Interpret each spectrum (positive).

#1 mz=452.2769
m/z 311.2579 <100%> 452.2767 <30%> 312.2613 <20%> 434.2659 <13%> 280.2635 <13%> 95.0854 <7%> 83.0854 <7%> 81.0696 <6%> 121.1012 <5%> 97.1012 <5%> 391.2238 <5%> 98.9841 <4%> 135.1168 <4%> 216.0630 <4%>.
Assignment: lysophosphatidylethanolamine; LPE 16:1; C21H42NO7P; [M+H]+. The chain is known only by its carbons and double bonds. Eluted at 709 s.
Annotated peaks: 452.2767 C21H43NO7P+ precursor | 434.2659 C21H41NO6P+ | 391.2238 C19H36O6P+ | 311.2579 C19H35O3+ | 280.2635 C18H34NO+ | 216.0630 C5H15NO6P+ | 135.1168 C10H15+ | 121.1012 C9H13+ | 98.9841 H4O4P+ | 97.1012 C7H13+ | 95.0854 C7H11+ | 83.0854 C6H11+ | 81.0696 C6H9+

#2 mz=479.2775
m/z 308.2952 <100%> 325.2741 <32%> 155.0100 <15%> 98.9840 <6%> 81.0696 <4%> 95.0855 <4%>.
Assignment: No confident match or formula. Eluted at 718 s.

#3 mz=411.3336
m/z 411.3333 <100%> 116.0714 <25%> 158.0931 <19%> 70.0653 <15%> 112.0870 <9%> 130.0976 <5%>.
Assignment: Ion C22H43N4O3+, likely [M+H]+ of C22H42N4O3; structure open. Likely class: Carboxylic acids and derivatives. Eluted at 726 s.
Annotated peaks: 411.3333 C22H43N4O3+ precursor | 158.0931 C6H12N3O2+ | 130.0976 C5H12N3O+ | 116.0714 C5H10NO2+ | 112.0870 C5H10N3+ | 70.0653 C4H8N+

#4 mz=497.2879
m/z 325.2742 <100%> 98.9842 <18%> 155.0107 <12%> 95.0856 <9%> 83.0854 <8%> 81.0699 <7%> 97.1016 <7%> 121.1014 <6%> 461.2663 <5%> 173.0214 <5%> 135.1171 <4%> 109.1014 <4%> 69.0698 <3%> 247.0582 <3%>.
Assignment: Ion C23H46O9P+, likely [M+H]+ of C23H45O9P; structure open. Likely class: Glycerophospholipids. Eluted at 730 s.
Annotated peaks: 461.2663 C23H42O7P+ | 325.2742 C20H37O3+ | 173.0214 C3H10O6P+ | 155.0107 C3H8O5P+ | 135.1171 C10H15+ | 121.1014 C9H13+ | 109.1014 C8H13+ | 98.9842 H4O4P+ | 97.1016 C7H13+ | 95.0856 C7H11+ | 83.0854 C6H11+ | 81.0699 C6H9+

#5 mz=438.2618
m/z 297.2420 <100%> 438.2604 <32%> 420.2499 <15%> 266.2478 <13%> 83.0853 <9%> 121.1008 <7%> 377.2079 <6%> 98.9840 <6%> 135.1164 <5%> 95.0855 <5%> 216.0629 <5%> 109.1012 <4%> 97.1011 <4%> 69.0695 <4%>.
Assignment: Lipid: LPE 15:1 (C20H40NO7P, [M+H]+). Eluted at 678 s.
Annotated peaks: 438.2604 C20H41NO7P+ precursor | 420.2499 C20H39NO6P+ | 377.2079 C18H34O6P+ | 297.2420 C18H33O3+ | 266.2478 C17H32NO+ | 216.0629 C5H15NO6P+ | 135.1164 C10H15+ | 121.1008 C9H13+ | 109.1012 C8H13+ | 98.9840 H4O4P+ | 97.1011 C7H13+ | 95.0855 C7H11+ | 83.0853 C6H11+

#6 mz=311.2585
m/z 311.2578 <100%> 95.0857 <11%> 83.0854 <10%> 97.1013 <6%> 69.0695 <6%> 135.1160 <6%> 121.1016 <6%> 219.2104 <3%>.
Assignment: Ion formula C19H35O3+; adduct and structure open. Eluted at 699 s.
Annotated peaks: 311.2578 C19H35O3+ precursor | 219.2104 C16H27+ | 135.1160 C10H15+ | 121.1016 C9H13+ | 97.1013 C7H13+ | 95.0857 C7H11+ | 83.0854 C6H11+ | 69.0695 C5H9+

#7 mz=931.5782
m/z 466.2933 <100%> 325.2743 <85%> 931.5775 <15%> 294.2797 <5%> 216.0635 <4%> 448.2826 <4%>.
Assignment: Ion formula C44H89N2O14P2+; adduct and structure open. Likely class: Glycerophospholipids. Eluted at 745 s.
Annotated peaks: 931.5775 C44H89N2O14P2+ precursor | 325.2743 C20H37O3+ | 294.2797 C19H36NO+ | 216.0635 C5H15NO6P+

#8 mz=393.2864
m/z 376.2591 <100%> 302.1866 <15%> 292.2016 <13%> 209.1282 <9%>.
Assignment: Ion formula C21H37N4O3+; adduct and structure open. Likely class: Benzene and substituted derivatives. Eluted at 629 s.
Annotated peaks: 376.2591 C21H34N3O3+ | 302.1866 C19H26O3+• | 292.2016 C16H26N3O2+ | 209.1282 C11H17N2O2+

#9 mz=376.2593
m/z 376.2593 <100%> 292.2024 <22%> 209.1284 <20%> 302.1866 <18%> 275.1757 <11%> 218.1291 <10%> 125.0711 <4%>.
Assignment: Ion formula C21H34N3O3+; adduct and structure open. Likely class: Benzene and substituted derivatives. Eluted at 615 s.
Annotated peaks: 376.2593 C21H34N3O3+ precursor | 302.1866 C17H24N3O2+ | 292.2024 C16H26N3O2+ | 275.1757 C16H23N2O2+ | 218.1291 C12H16N3O+ | 209.1284 C11H17N2O2+ | 125.0711 C6H9N2O+

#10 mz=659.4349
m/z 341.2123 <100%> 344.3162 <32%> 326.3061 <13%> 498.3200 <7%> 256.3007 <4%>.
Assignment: No confident match or formula. Eluted at 706 s.

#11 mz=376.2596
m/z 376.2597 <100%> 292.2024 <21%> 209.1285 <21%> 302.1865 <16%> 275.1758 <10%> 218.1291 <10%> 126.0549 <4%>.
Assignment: Ion formula C21H34N3O3+; adduct and structure open. Likely class: Benzene and substituted derivatives. Eluted at 616 s.
Annotated peaks: 376.2597 C21H34N3O3+ precursor | 302.1865 C17H24N3O2+ | 292.2024 C16H26N3O2+ | 275.1758 C16H23N2O2+ | 218.1291 C12H16N3O+ | 209.1285 C11H17N2O2+ | 126.0549 C6H8NO2+

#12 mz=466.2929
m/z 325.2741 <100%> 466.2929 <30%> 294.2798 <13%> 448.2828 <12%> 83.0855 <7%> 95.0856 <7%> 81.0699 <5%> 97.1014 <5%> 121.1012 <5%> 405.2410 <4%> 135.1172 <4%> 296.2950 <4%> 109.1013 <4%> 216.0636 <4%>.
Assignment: lysophosphatidylethanolamine; LPE 17:1; C22H44NO7P; [M+H]+. Eluted at 743 s.
Annotated peaks: 466.2929 C22H45NO7P+ precursor | 448.2828 C22H43NO6P+ | 405.2410 C20H38O6P+ | 325.2741 C20H37O3+ | 296.2950 C19H38NO+ | 294.2798 C19H36NO+ | 135.1172 C10H15+ | 121.1012 C9H13+ | 97.1014 C7H13+ | 95.0856 C7H11+ | 83.0855 C6H11+ | 81.0699 C6H9+

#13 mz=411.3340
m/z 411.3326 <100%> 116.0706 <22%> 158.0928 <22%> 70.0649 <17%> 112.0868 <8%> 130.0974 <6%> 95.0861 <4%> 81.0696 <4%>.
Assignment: Ion C22H43N4O3+, likely [M+H]+ of C22H42N4O3; structure open. Likely class: Carboxylic acids and derivatives. Eluted at 727 s.
Annotated peaks: 411.3326 C22H43N4O3+ precursor | 158.0928 C6H12N3O2+ | 130.0974 C5H12N3O+ | 116.0706 C5H10NO2+ | 112.0868 C5H10N3+ | 95.0861 C7H11+ | 81.0696 C6H9+ | 70.0649 C4H8N+

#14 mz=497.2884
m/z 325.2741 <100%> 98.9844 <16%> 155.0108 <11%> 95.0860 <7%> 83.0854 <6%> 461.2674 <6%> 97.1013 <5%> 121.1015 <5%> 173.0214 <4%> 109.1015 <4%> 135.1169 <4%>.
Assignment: Ion C23H46O9P+, likely [M+H]+ of C23H45O9P; structure open. Likely class: Glycerophospholipids. Eluted at 731 s.
Annotated peaks: 461.2674 C23H42O7P+ | 325.2741 C20H37O3+ | 173.0214 C3H10O6P+ | 155.0108 C3H8O5P+ | 121.1015 C9H13+ | 98.9844 H4O4P+ | 97.1013 C7H13+ | 95.0860 C7H11+ | 83.0854 C6H11+

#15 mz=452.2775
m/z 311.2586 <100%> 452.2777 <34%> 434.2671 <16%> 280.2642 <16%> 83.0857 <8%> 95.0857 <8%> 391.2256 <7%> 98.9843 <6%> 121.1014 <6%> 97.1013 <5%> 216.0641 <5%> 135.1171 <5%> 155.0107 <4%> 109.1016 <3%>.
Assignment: [M+H]+ of LPE 16:1, C21H42NO7P (rule-based lipid annotation). Eluted at 724 s.
Annotated peaks: 452.2777 C21H43NO7P+ precursor | 434.2671 C21H41NO6P+ | 391.2256 C19H36O6P+ | 311.2586 C19H35O3+ | 280.2642 C18H34NO+ | 216.0641 C5H15NO6P+ | 155.0107 C3H8O5P+ | 135.1171 C10H15+ | 121.1014 C9H13+ | 98.9843 H4O4P+ | 97.1013 C7H13+ | 95.0857 C7H11+ | 83.0857 C6H11+

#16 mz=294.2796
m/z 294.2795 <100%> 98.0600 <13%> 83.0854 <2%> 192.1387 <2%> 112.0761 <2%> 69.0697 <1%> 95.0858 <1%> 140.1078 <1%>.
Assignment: Ion formula C19H36NO+; adduct and structure open. Eluted at 687 s.
Annotated peaks: 294.2795 C19H36NO+ precursor | 140.1078 C8H14NO+ | 112.0761 C6H10NO+ | 98.0600 C5H8NO+ | 95.0858 C7H11+ | 83.0854 C6H11+ | 69.0697 C5H9+

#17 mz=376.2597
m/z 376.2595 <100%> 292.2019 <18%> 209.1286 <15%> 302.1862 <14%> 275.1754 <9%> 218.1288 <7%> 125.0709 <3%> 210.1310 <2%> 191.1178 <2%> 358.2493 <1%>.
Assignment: Ion formula C21H34N3O3+; adduct and structure open. Likely class: Benzene and substituted derivatives. Eluted at 630 s.
Annotated peaks: 376.2595 C21H34N3O3+ precursor | 302.1862 C17H24N3O2+ | 292.2019 C16H26N3O2+ | 275.1754 C16H23N2O2+ | 218.1288 C12H16N3O+ | 209.1286 C11H17N2O2+ | 191.1178 C11H15N2O+ | 125.0709 C6H9N2O+

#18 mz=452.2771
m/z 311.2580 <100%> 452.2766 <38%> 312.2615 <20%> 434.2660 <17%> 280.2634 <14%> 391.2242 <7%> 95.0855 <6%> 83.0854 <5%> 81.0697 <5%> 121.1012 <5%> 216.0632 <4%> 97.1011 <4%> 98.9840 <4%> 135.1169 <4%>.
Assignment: LPE 16:1, C21H42NO7P, [M+H]+; lysophosphatidylethanolamine by its class-specific fragments. Eluted at 712 s.
Annotated peaks: 452.2766 C21H43NO7P+ precursor | 434.2660 C21H41NO6P+ | 391.2242 C19H36O6P+ | 311.2580 C19H35O3+ | 280.2634 C18H34NO+ | 216.0632 C5H15NO6P+ | 135.1169 C10H15+ | 121.1012 C9H13+ | 98.9840 H4O4P+ | 97.1011 C7H13+ | 95.0855 C7H11+ | 83.0854 C6H11+ | 81.0697 C6H9+

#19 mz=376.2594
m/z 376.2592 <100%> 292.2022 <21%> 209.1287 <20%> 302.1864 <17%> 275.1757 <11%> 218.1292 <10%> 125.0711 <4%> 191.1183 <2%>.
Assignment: Ion formula C21H34N3O3+; adduct and structure open. Likely class: Benzene and substituted derivatives. Eluted at 613 s.
Annotated peaks: 376.2592 C21H34N3O3+ precursor | 302.1864 C17H24N3O2+ | 292.2022 C16H26N3O2+ | 275.1757 C16H23N2O2+ | 218.1292 C12H16N3O+ | 209.1287 C11H17N2O2+ | 191.1183 C11H15N2O+ | 125.0711 C6H9N2O+

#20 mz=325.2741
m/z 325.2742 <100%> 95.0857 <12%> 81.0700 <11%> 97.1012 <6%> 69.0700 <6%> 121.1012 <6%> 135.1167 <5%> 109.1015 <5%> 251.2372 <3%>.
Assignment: Ion formula C20H37O3+; adduct and structure open. Possibly an in-source product of scan 14. Eluted at 732 s.
Annotated peaks: 325.2742 C20H37O3+ precursor | 251.2372 C17H31O+ | 135.1167 C10H15+ | 121.1012 C9H13+ | 109.1015 C8H13+ | 97.1012 C7H13+ | 95.0857 C7H11+ | 81.0700 C6H9+ | 69.0700 C5H9+

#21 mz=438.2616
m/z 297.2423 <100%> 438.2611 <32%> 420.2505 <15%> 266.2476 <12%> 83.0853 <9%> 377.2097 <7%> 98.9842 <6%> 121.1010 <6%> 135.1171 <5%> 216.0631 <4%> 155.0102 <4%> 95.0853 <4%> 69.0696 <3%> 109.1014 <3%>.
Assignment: lysophosphatidylethanolamine; LPE 15:1; C20H40NO7P; [M+H]+. Eluted at 676 s.
Annotated peaks: 438.2611 C20H41NO7P+ precursor | 420.2505 C20H39NO6P+ | 377.2097 C18H34O6P+ | 297.2423 C18H33O3+ | 266.2476 C17H32NO+ | 216.0631 C5H15NO6P+ | 155.0102 C3H8O5P+ | 135.1171 C10H15+ | 121.1010 C9H13+ | 98.9842 H4O4P+ | 83.0853 C6H11+

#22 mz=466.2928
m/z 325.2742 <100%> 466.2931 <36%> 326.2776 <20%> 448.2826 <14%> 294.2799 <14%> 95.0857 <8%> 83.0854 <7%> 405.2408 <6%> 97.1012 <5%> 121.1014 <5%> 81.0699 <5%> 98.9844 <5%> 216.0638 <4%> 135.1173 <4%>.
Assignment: LPE 17:1, C22H44NO7P, [M+H]+; lysophosphatidylethanolamine by its class-specific fragments. Eluted at 745 s.
Annotated peaks: 466.2931 C22H45NO7P+ precursor | 448.2826 C22H43NO6P+ | 405.2408 C20H38O6P+ | 325.2742 C20H37O3+ | 294.2799 C19H36NO+ | 216.0638 C5H15NO6P+ | 121.1014 C9H13+ | 98.9844 H4O4P+ | 97.1012 C7H13+ | 95.0857 C7H11+ | 83.0854 C6H11+ | 81.0699 C6H9+

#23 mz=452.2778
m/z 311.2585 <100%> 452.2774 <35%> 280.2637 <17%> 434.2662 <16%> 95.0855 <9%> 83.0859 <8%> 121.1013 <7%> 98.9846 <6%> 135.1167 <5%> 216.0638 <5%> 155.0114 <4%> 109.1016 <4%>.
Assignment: Lipid: LPE 16:1 (C21H42NO7P, [M+H]+). Eluted at 727 s.
Annotated peaks: 452.2774 C21H43NO7P+ precursor | 434.2662 C21H41NO6P+ | 311.2585 C19H35O3+ | 280.2637 C18H34NO+ | 216.0638 C5H15NO6P+ | 135.1167 C10H15+ | 121.1013 C9H13+ | 109.1016 C8H13+ | 98.9846 H4O4P+ | 95.0855 C7H11+ | 83.0859 C6H11+

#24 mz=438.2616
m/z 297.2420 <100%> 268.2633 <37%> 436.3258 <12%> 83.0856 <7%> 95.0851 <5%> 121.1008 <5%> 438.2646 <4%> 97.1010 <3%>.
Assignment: LPE 15:1, C20H40NO7P, [M+H]+; lysophosphatidylethanolamine by its class-specific fragments. Eluted at 662 s.
Annotated peaks: 438.2646 C20H41NO7P+ precursor | 297.2420 C18H33O3+ | 268.2633 C17H34NO+ | 121.1008 C9H13+ | 95.0851 C7H11+ | 83.0856 C6H11+

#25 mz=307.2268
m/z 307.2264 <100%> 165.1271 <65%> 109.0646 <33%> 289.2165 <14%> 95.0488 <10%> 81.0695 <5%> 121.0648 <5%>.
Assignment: Ion C19H31O3+, likely [M+H]+ of C19H30O3; structure open. Eluted at 739 s.
Candidates for C19H30O3 [M+H]+, with the chance of each: 9-(3-methyl-5-pentylfuran-2-yl)non-8-enoic acid, CCCCCc1cc(C)c(C=CCCCCCCC(=O)O)o1 (20%) | none of these (80%)
Annotated peaks: 307.2264 C19H31O3+ precursor | 289.2165 C19H29O2+ | 165.1271 C11H17O+ | 121.0648 C8H9O+ | 109.0646 C7H9O+ | 95.0488 C6H7O+ | 81.0695 C6H9+

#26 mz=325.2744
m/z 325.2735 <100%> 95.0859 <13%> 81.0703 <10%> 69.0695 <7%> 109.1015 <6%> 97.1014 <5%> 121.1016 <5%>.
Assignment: Ion formula C20H37O3+; adduct and structure open. Eluted at 718 s.
Annotated peaks: 325.2735 C20H37O3+ precursor | 121.1016 C9H13+ | 109.1015 C8H13+ | 97.1014 C7H13+ | 95.0859 C7H11+ | 81.0703 C6H9+ | 69.0695 C5H9+

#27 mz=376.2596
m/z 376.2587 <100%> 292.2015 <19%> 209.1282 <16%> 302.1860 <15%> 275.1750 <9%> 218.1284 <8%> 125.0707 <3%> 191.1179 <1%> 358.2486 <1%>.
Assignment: Ion formula C21H34N3O3+; adduct and structure open. Likely class: Benzene and substituted derivatives. Eluted at 629 s.
Annotated peaks: 376.2587 C21H34N3O3+ precursor | 302.1860 C17H24N3O2+ | 292.2015 C16H26N3O2+ | 275.1750 C16H23N2O2+ | 218.1284 C12H16N3O+ | 209.1282 C11H17N2O2+ | 191.1179 C11H15N2O+ | 125.0707 C6H9N2O+

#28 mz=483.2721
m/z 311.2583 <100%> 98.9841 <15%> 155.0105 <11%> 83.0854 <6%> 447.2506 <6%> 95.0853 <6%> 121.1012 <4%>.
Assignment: Ion C22H44O9P+, likely [M+H]+ of C22H43O9P; structure open. Likely class: Glycerophospholipids. Eluted at 698 s.
Annotated peaks: 447.2506 C22H40O7P+ | 311.2583 C19H35O3+ | 155.0105 C3H8O5P+ | 121.1012 C9H13+ | 98.9841 H4O4P+ | 95.0853 C7H11+ | 83.0854 C6H11+

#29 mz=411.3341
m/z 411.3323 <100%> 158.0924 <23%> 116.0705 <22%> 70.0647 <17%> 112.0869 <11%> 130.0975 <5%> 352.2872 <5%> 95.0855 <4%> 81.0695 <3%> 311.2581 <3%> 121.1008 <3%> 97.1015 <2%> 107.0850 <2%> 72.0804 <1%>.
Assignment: Level 3: C22H42N4O3 | [M+H]+ | FA 16:1 amide of arginine or isomer. Compound class: N-acyl amide. Eluted at 729 s.
Annotated peaks: 411.3323 C22H43N4O3+ precursor | 158.0924 C6H12N3O2+ | 130.0975 C5H12N3O+ | 121.1008 C9H13+ | 116.0705 C5H10NO2+ | 112.0869 C5H10N3+ | 107.0850 C8H11+ | 97.1015 C7H13+ | 95.0855 C7H11+ | 81.0695 C6H9+ | 72.0804 C4H10N+ | 70.0647 C4H8N+

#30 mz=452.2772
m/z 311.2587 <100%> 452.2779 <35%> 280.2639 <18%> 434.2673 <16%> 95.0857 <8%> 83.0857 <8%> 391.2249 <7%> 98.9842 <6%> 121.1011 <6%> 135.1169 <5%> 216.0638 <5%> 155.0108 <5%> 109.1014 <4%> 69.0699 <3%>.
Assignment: Fragments are those of a lysophosphatidylethanolamine. Mass fits LPE 16:1, C21H42NO7P, as [M+H]+. Double-bond position and branching are not determined. Eluted at 725 s.
Annotated peaks: 452.2779 C21H43NO7P+ precursor | 434.2673 C21H41NO6P+ | 391.2249 C19H36O6P+ | 311.2587 C19H35O3+ | 280.2639 C18H34NO+ | 216.0638 C5H15NO6P+ | 155.0108 C3H8O5P+ | 135.1169 C10H15+ | 121.1011 C9H13+ | 109.1014 C8H13+ | 98.9842 H4O4P+ | 95.0857 C7H11+ | 83.0857 C6H11+

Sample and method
Source: Pseudoalteromonas
Mass spectrometer: impact II
Preparation in this study: Cultures on agar or in broth extracted with 2:2:1 MeOH:EtOAc:H2O, wet or lyophilized; LC-MS/MS on a Bruker impact II QTOF.
This injection: strain: CnMc7-37; extract: Lyophilized; medium: agar
Project: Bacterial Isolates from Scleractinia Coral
